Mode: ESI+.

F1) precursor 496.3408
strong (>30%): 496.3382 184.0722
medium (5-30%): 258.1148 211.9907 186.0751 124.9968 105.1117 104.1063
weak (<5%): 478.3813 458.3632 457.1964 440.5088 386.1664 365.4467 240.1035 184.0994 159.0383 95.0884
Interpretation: Fragments are those of a lysophosphatidylcholine. Mass fits LPC 16:0, C24H50NO7P, as [M+H]+. RT 9.1 min.
Peak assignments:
104.1063: C5H14NO+
184.0722: C5H15NO4P+
496.3382: C24H51NO7P+ precursor

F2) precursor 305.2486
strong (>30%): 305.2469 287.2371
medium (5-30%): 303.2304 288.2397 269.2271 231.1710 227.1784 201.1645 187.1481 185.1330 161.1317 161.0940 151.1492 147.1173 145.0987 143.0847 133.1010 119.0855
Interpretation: Composition C20H33O2+; not identified further. Estimated probability 1.00. RT 10.0 min.
Peak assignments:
119.0855: C9H11+
133.1010: C10H13+
143.0847: C11H11+
147.1173: C11H15+
151.1492: C11H19+
161.0940: C11H13O+
161.1317: C12H17+
187.1481: C14H19+
201.1645: C15H21+
227.1784: C17H23+ (C3H10O2 lost)
269.2271: C20H29+ (2 H2O lost)
287.2371: C20H31O+ (H2O lost)
305.2469: C20H33O2+ precursor

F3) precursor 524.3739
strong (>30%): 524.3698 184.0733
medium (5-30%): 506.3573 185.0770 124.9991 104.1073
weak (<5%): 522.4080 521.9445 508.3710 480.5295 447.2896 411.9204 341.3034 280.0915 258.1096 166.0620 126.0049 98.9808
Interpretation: Fragments are those of a lysophosphatidylcholine. Mass fits LPC 18:0, C26H54NO7P, as [M+H]+. RT 10.1 min.
Peak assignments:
104.1073: C5H14NO+
124.9991: C2H6O4P+
341.3034: C21H41O3+
506.3573: C26H53NO6P+ (H2O lost)
524.3698: C26H55NO7P+ precursor

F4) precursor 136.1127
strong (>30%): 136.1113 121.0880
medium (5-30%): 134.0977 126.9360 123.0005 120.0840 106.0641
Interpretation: Composition C9H14N+; not identified further. Likely class: Pyridines and derivatives. Estimated probability 1.00. RT 10.2 min.
Peak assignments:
106.0641: C7H8N+ (C2H6 lost)
136.1113: C9H14N+ precursor

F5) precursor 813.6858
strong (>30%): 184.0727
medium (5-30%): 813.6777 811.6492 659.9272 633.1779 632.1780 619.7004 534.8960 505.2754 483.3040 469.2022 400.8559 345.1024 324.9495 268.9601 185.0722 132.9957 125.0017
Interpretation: [M+H]+ of SM 42:2;O2, C47H93N2O6P (rule-based lipid annotation). RT 10.2 min.
Peak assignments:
184.0727: C5H15NO4P+
813.6777: C47H94N2O6P+ precursor

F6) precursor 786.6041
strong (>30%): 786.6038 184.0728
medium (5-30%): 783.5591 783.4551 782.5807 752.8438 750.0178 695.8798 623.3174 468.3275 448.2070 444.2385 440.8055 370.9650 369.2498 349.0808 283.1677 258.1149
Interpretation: Fragments are those of a phosphatidylcholine. Mass fits PC 36:2, C44H84NO8P, as [M+H]+. RT 10.3 min.
Peak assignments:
184.0728: C5H15NO4P+
448.2070: C20H35NO8P+
786.6038: C44H85NO8P+ precursor

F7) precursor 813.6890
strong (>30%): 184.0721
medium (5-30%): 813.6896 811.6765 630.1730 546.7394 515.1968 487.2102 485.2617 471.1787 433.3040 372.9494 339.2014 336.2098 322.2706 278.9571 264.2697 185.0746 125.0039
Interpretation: Fragments are those of a sphingomyelin. Mass fits SM 42:2;O2, C47H93N2O6P, as [M+H]+. RT 10.8 min.
Peak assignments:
184.0721: C5H15NO4P+
264.2697: C18H34N+
322.2706: C20H36NO2+
813.6896: C47H94N2O6P+ precursor

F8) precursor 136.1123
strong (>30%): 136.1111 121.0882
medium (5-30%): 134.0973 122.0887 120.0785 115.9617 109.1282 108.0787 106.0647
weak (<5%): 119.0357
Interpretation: Composition C9H14N+; not identified further. Likely class: Pyridines and derivatives. Estimated probability 1.00. RT 11.3 min.
Peak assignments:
106.0647: C7H8N+ (C2H6 lost)
108.0787: C7H10N+ (C2H4 lost)
136.1111: C9H14N+ precursor

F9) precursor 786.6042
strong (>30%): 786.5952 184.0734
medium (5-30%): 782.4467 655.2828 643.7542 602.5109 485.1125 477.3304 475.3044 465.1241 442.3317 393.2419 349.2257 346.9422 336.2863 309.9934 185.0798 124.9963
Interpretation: [M+H]+ of PC 36:2, C44H84NO8P (rule-based lipid annotation). Only the total of carbons and double bonds is known. RT 11.3 min.
Peak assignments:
185.0798: C9H13O4+
336.2863: C21H38NO2+
442.3317: C21H49NO6P+
477.3304: C25H50O6P+
602.5109: C38H68NO4+
786.5952: C44H85NO8P+ precursor

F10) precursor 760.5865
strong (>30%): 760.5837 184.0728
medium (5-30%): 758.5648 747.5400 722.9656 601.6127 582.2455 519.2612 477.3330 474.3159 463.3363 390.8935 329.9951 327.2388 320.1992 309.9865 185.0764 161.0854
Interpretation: Fragments are those of a phosphatidylcholine. Mass fits PC 34:1, C42H82NO8P, as [M+H]+. Only the total of carbons and double bonds is known. RT 11.8 min.
Peak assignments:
184.0728: C5H15NO4P+
474.3159: C21H49NO8P+
477.3330: C25H50O6P+
760.5837: C42H83NO8P+ precursor

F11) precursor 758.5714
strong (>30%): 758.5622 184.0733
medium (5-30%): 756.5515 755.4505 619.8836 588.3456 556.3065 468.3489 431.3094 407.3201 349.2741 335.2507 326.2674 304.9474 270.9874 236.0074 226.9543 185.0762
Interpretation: Fragments are those of a phosphatidylcholine. Mass fits PC 34:2, C42H80NO8P, as [M+H]+. RT 12.3 min.
Peak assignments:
326.2674: C19H36NO3+
349.2741: C22H37O3+
758.5622: C42H81NO8P+ precursor

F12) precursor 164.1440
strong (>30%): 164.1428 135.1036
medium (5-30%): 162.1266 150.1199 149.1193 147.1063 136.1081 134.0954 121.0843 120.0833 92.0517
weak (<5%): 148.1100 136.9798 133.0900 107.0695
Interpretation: Ion C11H18N+, likely [M+H]+ of C11H17N; structure open. Estimated probability 0.96. RT 13.1 min.
Peak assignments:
134.0954: C9H12N+ (C2H6 lost)
148.1100: C10H14N+ (CH4 lost)
164.1428: C11H18N+ precursor

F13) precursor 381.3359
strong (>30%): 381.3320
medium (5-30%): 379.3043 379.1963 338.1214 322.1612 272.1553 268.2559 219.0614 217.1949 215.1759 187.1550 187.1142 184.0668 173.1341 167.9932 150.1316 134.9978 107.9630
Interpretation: Not annotated. RT 13.6 min.

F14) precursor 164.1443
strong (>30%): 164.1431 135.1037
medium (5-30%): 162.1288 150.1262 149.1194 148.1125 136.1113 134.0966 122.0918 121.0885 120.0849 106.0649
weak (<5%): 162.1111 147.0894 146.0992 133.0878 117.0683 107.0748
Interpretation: Ion C11H18N+, likely [M+H]+ of C11H17N; structure open. Likely class: Pyridines and derivatives. Estimated probability 0.97. RT 13.7 min.
Peak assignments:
106.0649: C7H8N+ (C4H10 lost)
134.0966: C9H12N+ (C2H6 lost)
136.1113: C9H14N+ (C2H4 lost)
148.1125: C10H14N+ (CH4 lost)
150.1262: C10H16N+ (CH2 lost)
164.1431: C11H18N+ precursor

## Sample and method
Organism or sample type: Streptococcus pneumoniae
Acquired on: maXis
Material: biofilm extract
Data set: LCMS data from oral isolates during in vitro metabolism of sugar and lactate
Keywords: oral bacteria
